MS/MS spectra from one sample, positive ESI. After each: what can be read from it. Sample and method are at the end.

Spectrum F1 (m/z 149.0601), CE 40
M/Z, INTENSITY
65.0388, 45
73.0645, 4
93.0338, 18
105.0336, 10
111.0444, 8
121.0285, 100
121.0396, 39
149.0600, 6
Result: Ion formula C9H9O2+; adduct and structure open. Confidence 1.00. tR 1222 s.
Chance of each structure for C9H10O3 [M+H-H2O]+: Ethyl salicylate, CCOC(=O)c1ccccc1O 0.23; 2-Ethoxybenzoic acid, CCOc1ccccc1C(=O)O 0.03; not listed 0.74
Peak formulas, by exact mass: m/z 65.0388 C5H5+ (C4H4O2 lost); m/z 93.0338 C6H5O+ (C3H4O lost); m/z 105.0336 C7H5O+ (C2H4O lost); m/z 111.0444 C6H7O2+ (C3H2 lost); m/z 121.0285 C7H5O2+ (C2H4 lost); m/z 149.0600 precursor

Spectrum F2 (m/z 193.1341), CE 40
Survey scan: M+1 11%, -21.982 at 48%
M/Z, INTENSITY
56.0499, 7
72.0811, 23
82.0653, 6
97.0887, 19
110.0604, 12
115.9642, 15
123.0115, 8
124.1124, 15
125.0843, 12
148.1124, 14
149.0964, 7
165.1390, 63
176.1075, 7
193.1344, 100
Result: Ion formula C11H17N2O+; adduct and structure open. Confidence 0.94. tR 1223 s.
Peak formulas, by exact mass: m/z 56.0499 C3H6N+; m/z 72.0811 C4H10N+; m/z 82.0653 C5H8N+; m/z 110.0604 C6H8NO+ (C5H9N lost); m/z 124.1124 C8H14N+ (C3H3NO lost); m/z 148.1124 C10H14N+ (CH3NO lost); m/z 149.0964 C10H13O+ (CH4N2 lost); m/z 165.1390 C10H17N2+ (CO lost); m/z 176.1075 C11H14NO+ (NH3 lost); m/z 193.1344 precursor

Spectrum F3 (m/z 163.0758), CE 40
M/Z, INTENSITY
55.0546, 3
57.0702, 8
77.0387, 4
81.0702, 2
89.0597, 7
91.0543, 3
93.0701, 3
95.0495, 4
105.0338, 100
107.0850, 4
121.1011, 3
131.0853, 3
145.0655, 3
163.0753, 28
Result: Ion formula C10H11O2+; adduct and structure open. Class: Organooxygen compounds. Confidence 1.00. tR 1223 s.
Chance of each structure for C10H10O2 [M+H]+: Allyl benzoate, C=CCOC(=O)c1ccccc1 0.42; Benzoylacetone, CC(=O)CC(=O)c1ccccc1 0.21; not listed 0.37
Peak formulas, by exact mass: m/z 105.0338 C7H5O+ (C3H6O lost); m/z 163.0753 precursor

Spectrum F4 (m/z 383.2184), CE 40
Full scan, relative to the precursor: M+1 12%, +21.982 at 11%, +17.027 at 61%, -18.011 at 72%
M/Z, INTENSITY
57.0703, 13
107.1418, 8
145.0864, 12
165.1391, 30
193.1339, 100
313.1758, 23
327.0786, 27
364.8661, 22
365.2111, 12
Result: Level 4: C19H30N2O6 | [M+H]+. tR 1223 s.
Peak formulas, by exact mass: m/z 57.0703 C4H9+; m/z 145.0864 C7H13O3+; m/z 165.1391 C10H17N2+; m/z 193.1339 C11H17N2O+; m/z 313.1758 C15H25N2O5+ (C4H6O lost)

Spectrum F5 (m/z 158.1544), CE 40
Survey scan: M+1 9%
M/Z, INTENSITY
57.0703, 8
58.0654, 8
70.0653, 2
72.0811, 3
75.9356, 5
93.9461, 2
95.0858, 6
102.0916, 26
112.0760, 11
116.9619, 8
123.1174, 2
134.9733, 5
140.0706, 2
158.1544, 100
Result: Ion formula C9H20NO+; adduct and structure open. Confidence 0.94. tR 1224 s.
Peak formulas, by exact mass: m/z 57.0703 C4H9+; m/z 58.0654 C3H8N+; m/z 70.0653 C4H8N+ (C5H12O lost); m/z 72.0811 C4H10N+ (C5H10O lost); m/z 95.0858 C7H11+ (C2H9NO lost); m/z 102.0916 C5H12NO+ (C4H8 lost); m/z 123.1174 C9H15+ (H2O + NH3 lost); m/z 158.1544 precursor

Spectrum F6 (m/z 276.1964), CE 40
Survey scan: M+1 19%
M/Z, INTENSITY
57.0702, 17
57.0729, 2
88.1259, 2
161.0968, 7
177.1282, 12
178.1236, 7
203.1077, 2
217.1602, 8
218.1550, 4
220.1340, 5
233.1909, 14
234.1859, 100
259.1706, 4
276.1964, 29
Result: Ion formula C17H26NO2+; adduct and structure open. Confidence 0.93. tR 1224 s.
Chance of each structure for C17H25NO2 [M+H]+: CC(C)(C)c1cc(C2CC(=O)N2)cc(C(C)(C)C)c1O (in silico) 0.10; 3-(3,5-ditert-butyl-2-hydroxyphenyl)prop-2-enamide, CC(C)(C)c1cc(C=CC(N)=O)c(O)c(C(C)(C)C)c1 0.03; not listed 0.87
Peak formulas, by exact mass: m/z 57.0702 C4H9+; m/z 161.0968 C11H13O+; m/z 177.1282 C12H17O+ (C5H9NO lost); m/z 178.1236 C11H16NO+ (C6H10O lost); m/z 217.1602 C15H21O+ (C2H5NO lost); m/z 220.1340 C13H18NO2+ (C4H8 lost); m/z 233.1909 C16H25O+ (HNCO lost); m/z 234.1859 C15H24NO+ (C2H2O lost); m/z 259.1706 C17H23O2+ (NH3 lost); m/z 276.1964 precursor

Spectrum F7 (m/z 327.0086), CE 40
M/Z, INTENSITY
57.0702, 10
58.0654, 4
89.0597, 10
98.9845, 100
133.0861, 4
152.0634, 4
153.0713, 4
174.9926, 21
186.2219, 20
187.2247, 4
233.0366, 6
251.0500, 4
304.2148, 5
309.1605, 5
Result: Ion formula C9H19Cl3O4P+; adduct and structure open. Class: Organic phosphoric acids and derivatives. Confidence 0.98. tR 1224 s.
Chance of each structure for C9H18Cl3O4P [M+H]+: Tris(1-chloro-2-propyl)phosphate, CC(CCl)OP(=O)(OC(C)CCl)OC(C)CCl 0.28; bis(1-chloropropan-2-yl) 2-chloropropyl phosphate, CC(Cl)COP(=O)(OC(C)CCl)OC(C)CCl 0.05; Tris(2-chloropropyl) phosphate, CC(Cl)COP(=O)(OCC(C)Cl)OCC(C)Cl 0.04; not listed 0.63
Peak formulas, by exact mass: m/z 57.0702 C4H9+

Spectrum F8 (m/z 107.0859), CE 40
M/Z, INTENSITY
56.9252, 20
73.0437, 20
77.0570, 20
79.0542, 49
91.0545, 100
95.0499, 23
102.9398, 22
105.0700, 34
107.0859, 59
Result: Ion formula C8H11+; adduct and structure open. Confidence 1.00. tR 1224 s.
Chance of each structure for C8H12O [M+H-H2O]+: 2,5-dimethylcyclohexa-2,4-dien-1-ol, CC1=CC=C(C)C(O)C1 0.07; 1,5-dimethylcyclohexa-2,4-dien-1-ol, CC1=CC=CC(C)(O)C1 0.06; 1,4-dimethylcyclohexa-2,4-dien-1-ol, CC1=CCC(C)(O)C=C1 0.05; not listed 0.82
Peak formulas, by exact mass: m/z 79.0542 C6H7+ (C2H4 lost); m/z 91.0545 C7H7+ (CH4 lost); m/z 107.0859 precursor

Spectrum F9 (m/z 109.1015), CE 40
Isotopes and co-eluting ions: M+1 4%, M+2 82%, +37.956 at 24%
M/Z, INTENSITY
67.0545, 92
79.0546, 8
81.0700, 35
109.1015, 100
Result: Ion formula C8H13+; adduct and structure open. Confidence 1.00. tR 1225 s.
Peak formulas, by exact mass: m/z 67.0545 C5H7+ (C3H6 lost); m/z 79.0546 C6H7+ (C2H6 lost); m/z 81.0700 C6H9+ (C2H4 lost); m/z 109.1015 precursor

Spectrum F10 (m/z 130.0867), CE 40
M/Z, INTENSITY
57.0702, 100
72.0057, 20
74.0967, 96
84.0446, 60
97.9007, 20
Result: Likely formula C6H11NO2 ([M+H]+, ion C6H12NO2+). Confidence 0.94. tR 1225 s.
Chance of each structure for C6H11NO2 [M+H]+: Pipecolic acid, O=C(O)C1CCCCN1 0.37; N-(2-methylpropyl)-2-oxoacetamide, CC(C)CNC(=O)C=O 0.04; not listed 0.59
Peak formulas, by exact mass: m/z 57.0702 C4H9+ (C2H3NO2 lost); m/z 74.0967 C4H12N+ (C2O2 lost); m/z 84.0446 C4H6NO+ (C2H6O lost)

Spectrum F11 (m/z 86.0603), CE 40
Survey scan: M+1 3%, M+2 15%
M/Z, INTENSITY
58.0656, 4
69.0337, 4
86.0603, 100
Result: Ion formula C4H8NO+; adduct and structure open. Possibly formed in the source. Confidence 1.00. tR 1226 s.
Peak formulas, by exact mass: m/z 58.0656 C3H8N+ (CO lost); m/z 69.0337 C4H5O+ (NH3 lost); m/z 86.0603 precursor

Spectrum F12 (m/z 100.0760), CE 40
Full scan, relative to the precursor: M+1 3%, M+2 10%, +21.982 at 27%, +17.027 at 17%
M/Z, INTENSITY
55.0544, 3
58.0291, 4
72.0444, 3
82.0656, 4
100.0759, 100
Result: Ion formula C5H10NO+; adduct and structure open. Confidence 0.99. tR 1226 s.
Peak formulas, by exact mass: m/z 55.0544 C4H7+ (CH3NO lost); m/z 58.0291 C2H4NO+ (C3H6 lost); m/z 72.0444 C3H6NO+ (C2H4 lost); m/z 82.0656 C5H8N+ (H2O lost); m/z 100.0759 precursor

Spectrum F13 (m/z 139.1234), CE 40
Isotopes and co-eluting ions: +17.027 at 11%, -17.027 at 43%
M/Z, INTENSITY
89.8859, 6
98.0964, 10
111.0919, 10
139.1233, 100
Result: Ion formula C8H15N2+; adduct and structure open. Confidence 0.99. tR 1226 s.
Peak formulas, by exact mass: m/z 98.0964 C6H12N+ (C2H3N lost); m/z 111.0919 C6H11N2+ (C2H4 lost); m/z 139.1233 precursor

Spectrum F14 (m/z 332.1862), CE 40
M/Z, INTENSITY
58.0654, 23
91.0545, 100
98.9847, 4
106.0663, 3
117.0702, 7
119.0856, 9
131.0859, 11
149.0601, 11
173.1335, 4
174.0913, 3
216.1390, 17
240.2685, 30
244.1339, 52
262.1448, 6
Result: Ion formula C19H26NO4+; adduct and structure open. Confidence 0.95. tR 1226 s.
Peak formulas, by exact mass: m/z 58.0654 C3H8N+; m/z 91.0545 C7H7+; m/z 117.0702 C9H9+; m/z 119.0856 C9H11+; m/z 131.0859 C10H11+; m/z 149.0601 C9H9O2+; m/z 216.1390 C14H18NO+; m/z 244.1339 C15H18NO2+ (C4H8O2 lost); m/z 262.1448 C15H20NO3+ (C4H6O lost)

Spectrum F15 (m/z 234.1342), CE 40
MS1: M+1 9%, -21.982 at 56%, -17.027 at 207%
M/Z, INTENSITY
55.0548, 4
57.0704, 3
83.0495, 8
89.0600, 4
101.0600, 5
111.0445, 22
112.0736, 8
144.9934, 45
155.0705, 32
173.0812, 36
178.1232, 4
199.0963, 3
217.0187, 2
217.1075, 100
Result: Ion formula C10H20NO5+; adduct and structure open. Confidence 1.00. tR 1226 s.
Peak formulas, by exact mass: m/z 83.0495 C5H7O+; m/z 101.0600 C5H9O2+; m/z 111.0445 C6H7O2+; m/z 155.0705 C8H11O3+ (C2H9NO2 lost); m/z 173.0812 C8H13O4+ (C2H7NO lost); m/z 217.1075 C10H17O5+ (NH3 lost)

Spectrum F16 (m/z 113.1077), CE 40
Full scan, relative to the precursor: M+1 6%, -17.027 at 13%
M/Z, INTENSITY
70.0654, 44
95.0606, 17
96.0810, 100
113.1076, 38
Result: Likely formula C6H12N2 ([M+H]+, ion C6H13N2+). Confidence 0.92. tR 1227 s.
Chance of each structure for C6H12N2 [M+H]+: 2,4,5-trimethyl-2,3-dihydro-1H-imidazole, CC1=C(C)NC(C)N1 0.06; 2,4-dimethyl-1,2,3,4-tetrahydropyrimidine, CC1C=CNC(C)N1 0.05; 1-methylpiperidin-4-imine, CN1CCC(=N)CC1 0.03; 5,6-dimethyl-1,2,3,6-tetrahydropyrazine, CC1=NCCNC1C 0.03; not listed 0.83
Peak formulas, by exact mass: m/z 70.0654 C4H8N+ (C2H5N lost); m/z 96.0810 C6H10N+ (NH3 lost); m/z 113.1076 precursor

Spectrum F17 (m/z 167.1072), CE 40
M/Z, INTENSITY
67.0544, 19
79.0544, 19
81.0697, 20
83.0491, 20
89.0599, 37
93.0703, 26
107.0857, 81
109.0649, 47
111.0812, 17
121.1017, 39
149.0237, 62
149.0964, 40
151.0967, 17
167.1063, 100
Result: Likely formula C10H14O2 ([M+H]+, ion C10H15O2+). Confidence 0.91. tR 1227 s.
Chance of each structure for C10H14O2 [M+H]+: dec-5-yne-2,9-dione, CC(=O)CCC#CCCC(C)=O 0.14; 2,7-dimethylocta-2,6-dienedial, CC(C=O)=CCCC=C(C)C=O 0.06; not listed 0.80
Peak formulas, by exact mass: m/z 67.0544 C5H7+; m/z 79.0544 C6H7+ (C4H8O2 lost); m/z 81.0697 C6H9+ (C4H6O2 lost); m/z 83.0491 C5H7O+ (C5H8O lost); m/z 93.0703 C7H9+ (C3H6O2 lost); m/z 107.0857 C8H11+ (C2H4O2 lost); m/z 109.0649 C7H9O+ (C3H6O lost); m/z 111.0812 C7H11O+ (C3H4O lost); m/z 121.1017 C9H13+ (CH2O2 lost); m/z 149.0964 C10H13O+ (H2O lost); m/z 167.1063 precursor

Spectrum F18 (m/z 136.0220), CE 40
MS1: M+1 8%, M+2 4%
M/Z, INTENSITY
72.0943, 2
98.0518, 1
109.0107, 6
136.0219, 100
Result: Ion formula C7H6NS+; adduct and structure open. Confidence 1.00. tR 1227 s.
Peak formulas, by exact mass: m/z 109.0107 C6H5S+ (HCN lost); m/z 136.0219 precursor

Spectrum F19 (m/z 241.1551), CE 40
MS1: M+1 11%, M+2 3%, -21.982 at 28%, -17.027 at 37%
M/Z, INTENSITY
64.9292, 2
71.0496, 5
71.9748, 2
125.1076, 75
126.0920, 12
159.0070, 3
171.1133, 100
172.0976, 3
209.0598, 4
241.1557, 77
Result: Ion formula C12H21N2O3+; adduct and structure open. Confidence 0.91. tR 1228 s.
Peak formulas, by exact mass: m/z 71.0496 C4H7O+; m/z 125.1076 C7H13N2+; m/z 126.0920 C7H12NO+; m/z 171.1133 C8H15N2O2+ (C4H6O lost); m/z 241.1557 precursor

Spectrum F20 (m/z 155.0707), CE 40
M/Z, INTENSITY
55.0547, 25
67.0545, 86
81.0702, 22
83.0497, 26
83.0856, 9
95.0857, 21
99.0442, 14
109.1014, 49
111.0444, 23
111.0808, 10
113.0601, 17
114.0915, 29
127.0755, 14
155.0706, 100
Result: Ion formula C8H11O3+; adduct and structure open. Confidence 0.99. tR 1229 s.
Peak formulas, by exact mass: m/z 55.0547 C4H7+; m/z 67.0545 C5H7+ (C3H4O3 lost); m/z 81.0702 C6H9+ (C2H2O3 lost); m/z 83.0497 C5H7O+ (C3H4O2 lost); m/z 83.0856 C6H11+ (C2O3 lost); m/z 99.0442 C5H7O2+ (C3H4O lost); m/z 111.0444 C6H7O2+ (C2H4O lost); m/z 111.0808 C7H11O+ (CO2 lost); m/z 113.0601 C6H9O2+ (C2H2O lost); m/z 127.0755 C7H11O2+ (CO lost); m/z 155.0706 precursor

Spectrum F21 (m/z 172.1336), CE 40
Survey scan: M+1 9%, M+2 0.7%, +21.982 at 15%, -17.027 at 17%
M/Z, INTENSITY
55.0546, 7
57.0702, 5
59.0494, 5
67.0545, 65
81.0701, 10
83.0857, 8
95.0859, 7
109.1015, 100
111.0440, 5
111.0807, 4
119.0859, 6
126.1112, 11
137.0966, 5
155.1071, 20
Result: Ion formula C9H18NO2+; adduct and structure open. Confidence 1.00. tR 1229 s.
Peak formulas, by exact mass: m/z 55.0546 C4H7+; m/z 57.0702 C4H9+; m/z 59.0494 C3H7O+; m/z 67.0545 C5H7+; m/z 81.0701 C6H9+ (C3H9NO2 lost); m/z 83.0857 C6H11+ (C3H7NO2 lost); m/z 95.0859 C7H11+ (C2H7NO2 lost); m/z 109.1015 C8H13+ (CH5NO2 lost); m/z 111.0807 C7H11O+ (C2H7NO lost); m/z 119.0859 C9H11+ (2 H2O + NH3 lost); m/z 137.0966 C9H13O+ (H2O + NH3 lost); m/z 155.1071 C9H15O2+ (NH3 lost)

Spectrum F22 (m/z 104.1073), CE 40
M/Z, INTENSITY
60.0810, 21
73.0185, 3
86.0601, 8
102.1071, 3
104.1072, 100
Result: Ion formula C5H14NO+; adduct and structure open. Class: Organonitrogen compounds. Confidence 1.00. tR 1229 s.
Peak formulas, by exact mass: m/z 60.0810 C3H10N+ (C2H4O lost); m/z 104.1072 precursor

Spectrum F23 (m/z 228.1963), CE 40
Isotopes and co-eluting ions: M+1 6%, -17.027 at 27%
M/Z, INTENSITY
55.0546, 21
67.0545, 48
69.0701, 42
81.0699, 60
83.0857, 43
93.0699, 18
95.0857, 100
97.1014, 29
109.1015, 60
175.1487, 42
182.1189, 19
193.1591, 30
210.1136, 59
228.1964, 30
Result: Ion formula C13H26NO2+; adduct and structure open. Confidence 1.00. tR 1229 s.
Peak formulas, by exact mass: m/z 55.0546 C4H7+; m/z 67.0545 C5H7+; m/z 69.0701 C5H9+; m/z 81.0699 C6H9+; m/z 83.0857 C6H11+; m/z 93.0699 C7H9+; m/z 95.0857 C7H11+; m/z 97.1014 C7H13+; m/z 109.1015 C8H13+; m/z 175.1487 C13H19+ (2 H2O + NH3 lost); m/z 193.1591 C13H21O+ (H2O + NH3 lost); m/z 228.1964 precursor

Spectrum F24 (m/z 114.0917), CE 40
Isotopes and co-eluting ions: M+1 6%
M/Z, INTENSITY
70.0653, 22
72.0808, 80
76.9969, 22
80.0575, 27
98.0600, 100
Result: Ion formula C6H12NO+; adduct and structure open. Confidence 0.97. tR 1230 s.
Peak formulas, by exact mass: m/z 70.0653 C4H8N+ (C2H4O lost); m/z 72.0808 C4H10N+ (C2H2O lost); m/z 98.0600 C5H8NO+ (CH4 lost)

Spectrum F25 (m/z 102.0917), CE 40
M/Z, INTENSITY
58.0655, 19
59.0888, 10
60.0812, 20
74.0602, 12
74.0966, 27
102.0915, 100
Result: Ion formula C5H12NO+; adduct and structure open. Possibly formed in the source. Confidence 1.00. tR 1230 s.
Peak formulas, by exact mass: m/z 58.0655 C3H8N+ (C2H4O lost); m/z 60.0812 C3H10N+ (C2H2O lost); m/z 74.0602 C3H8NO+ (C2H4 lost); m/z 74.0966 C4H12N+ (CO lost); m/z 102.0915 precursor

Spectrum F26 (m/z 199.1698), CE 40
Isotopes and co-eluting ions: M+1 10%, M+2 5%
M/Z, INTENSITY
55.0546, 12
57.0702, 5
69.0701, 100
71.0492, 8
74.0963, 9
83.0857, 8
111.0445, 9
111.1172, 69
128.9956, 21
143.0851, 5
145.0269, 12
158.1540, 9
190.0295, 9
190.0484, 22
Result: Ion formula C12H23O2+; adduct and structure open. Confidence 1.00. tR 1230 s.
Peak formulas, by exact mass: m/z 55.0546 C4H7+; m/z 57.0702 C4H9+; m/z 69.0701 C5H9+; m/z 71.0492 C4H7O+; m/z 83.0857 C6H11+; m/z 111.1172 C8H15+ (C4H8O2 lost)

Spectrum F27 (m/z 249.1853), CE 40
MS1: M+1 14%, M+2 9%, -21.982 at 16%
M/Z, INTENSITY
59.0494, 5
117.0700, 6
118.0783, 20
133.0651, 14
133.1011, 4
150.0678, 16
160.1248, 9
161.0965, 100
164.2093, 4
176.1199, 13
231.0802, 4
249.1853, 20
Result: Ion formula C16H25O2+; adduct and structure open. Confidence 0.98. tR 1230 s.
Peak formulas, by exact mass: m/z 59.0494 C3H7O+; m/z 117.0700 C9H9+; m/z 118.0783 C9H10+•; m/z 133.0651 C9H9O+; m/z 150.0678 C9H10O2+•; m/z 161.0965 C11H13O+ (C5H12O lost); m/z 176.1199 C12H16O+•; m/z 249.1853 precursor

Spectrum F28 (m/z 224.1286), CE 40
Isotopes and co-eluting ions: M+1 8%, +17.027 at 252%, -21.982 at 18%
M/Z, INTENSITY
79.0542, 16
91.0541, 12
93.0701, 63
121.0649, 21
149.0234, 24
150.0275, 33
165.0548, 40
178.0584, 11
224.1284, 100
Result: Ion formula C12H18NO3+; adduct and structure open. Confidence 0.99. tR 1230 s.
Peak formulas, by exact mass: m/z 79.0542 C6H7+; m/z 91.0541 C7H7+; m/z 93.0701 C7H9+; m/z 121.0649 C8H9O+; m/z 165.0548 C9H9O3+ (C3H9N lost); m/z 224.1284 precursor

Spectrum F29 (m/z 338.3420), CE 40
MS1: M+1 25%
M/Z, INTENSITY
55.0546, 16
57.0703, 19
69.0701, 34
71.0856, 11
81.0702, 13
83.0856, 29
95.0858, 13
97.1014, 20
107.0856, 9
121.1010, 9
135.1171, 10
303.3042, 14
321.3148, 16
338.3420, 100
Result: Lipid FA 22:1 amide (C22H43NO, [M+H]+), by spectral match. Double-bond position and branching are not determined. Compound class: fatty acid amide. tR 1231 s.
Peak formulas, by exact mass: m/z 55.0546 C4H7+; m/z 57.0703 C4H9+; m/z 69.0701 C5H9+; m/z 71.0856 C5H11+; m/z 81.0702 C6H9+; m/z 83.0856 C6H11+; m/z 95.0858 C7H11+; m/z 97.1014 C7H13+; m/z 107.0856 C8H11+; m/z 121.1010 C9H13+; m/z 135.1171 C10H15+; m/z 338.3420 precursor

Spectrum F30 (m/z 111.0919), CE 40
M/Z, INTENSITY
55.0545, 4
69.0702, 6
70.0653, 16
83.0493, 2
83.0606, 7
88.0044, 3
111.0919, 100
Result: Ion formula C6H11N2+; adduct and structure open. Confidence 1.00. tR 1231 s.
Peak formulas, by exact mass: m/z 55.0545 C4H7+ (C2H4N2 lost); m/z 69.0702 C5H9+ (CH2N2 lost); m/z 70.0653 C4H8N+ (C2H3N lost); m/z 83.0606 C4H7N2+ (C2H4 lost); m/z 111.0919 precursor

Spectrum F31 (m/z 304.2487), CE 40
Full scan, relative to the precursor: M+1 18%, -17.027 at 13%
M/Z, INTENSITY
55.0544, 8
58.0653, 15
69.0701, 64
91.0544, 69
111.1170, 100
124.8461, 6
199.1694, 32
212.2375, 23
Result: Ion formula C16H34NO4+; adduct and structure open. Class: Carboxylic acids and derivatives. Confidence 0.99. tR 1231 s.
Peak formulas, by exact mass: m/z 55.0544 C4H7+; m/z 69.0701 C5H9+; m/z 91.0544 C7H7+; m/z 111.1170 C8H15+; m/z 199.1694 C12H23O2+; m/z 212.2375 C14H30N+ (C2H4O4 lost)

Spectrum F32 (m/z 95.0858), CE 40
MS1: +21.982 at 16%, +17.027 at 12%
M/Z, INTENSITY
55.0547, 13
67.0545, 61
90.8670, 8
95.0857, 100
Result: Ion formula C7H11+; adduct and structure open. Confidence 0.98. tR 1231 s.
Peak formulas, by exact mass: m/z 55.0547 C4H7+ (C3H4 lost); m/z 67.0545 C5H7+ (C2H4 lost); m/z 95.0857 precursor

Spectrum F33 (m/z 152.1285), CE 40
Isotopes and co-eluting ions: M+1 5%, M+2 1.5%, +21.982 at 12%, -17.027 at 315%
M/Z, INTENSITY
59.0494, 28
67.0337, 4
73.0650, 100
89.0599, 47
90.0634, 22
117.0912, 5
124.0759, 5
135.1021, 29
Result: Likely formula C6H14O3 ([M+NH4]+, ion C6H18NO3+). Class: Organooxygen compounds. Confidence 0.96. tR 1232 s.
Chance of each structure for C6H14O3 [M+NH4]+: 2-(2-Ethoxyethoxy)ethanol, CCOCCOCCO 0.60; not listed 0.40
Peak formulas, by exact mass: m/z 59.0494 C3H7O+ (C3H11NO2 lost); m/z 73.0650 C4H9O+ (C2H9NO2 lost); m/z 89.0599 C4H9O2+ (C2H9NO lost); m/z 117.0912 C6H13O2+ (H2O + NH3 lost); m/z 135.1021 C6H15O3+ (NH3 lost)

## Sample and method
MS platform: Thermo Q Exactive HF-X Orbitrap
Method: positive ion data-dependent MS/MS
Run type: pooled QC
Sample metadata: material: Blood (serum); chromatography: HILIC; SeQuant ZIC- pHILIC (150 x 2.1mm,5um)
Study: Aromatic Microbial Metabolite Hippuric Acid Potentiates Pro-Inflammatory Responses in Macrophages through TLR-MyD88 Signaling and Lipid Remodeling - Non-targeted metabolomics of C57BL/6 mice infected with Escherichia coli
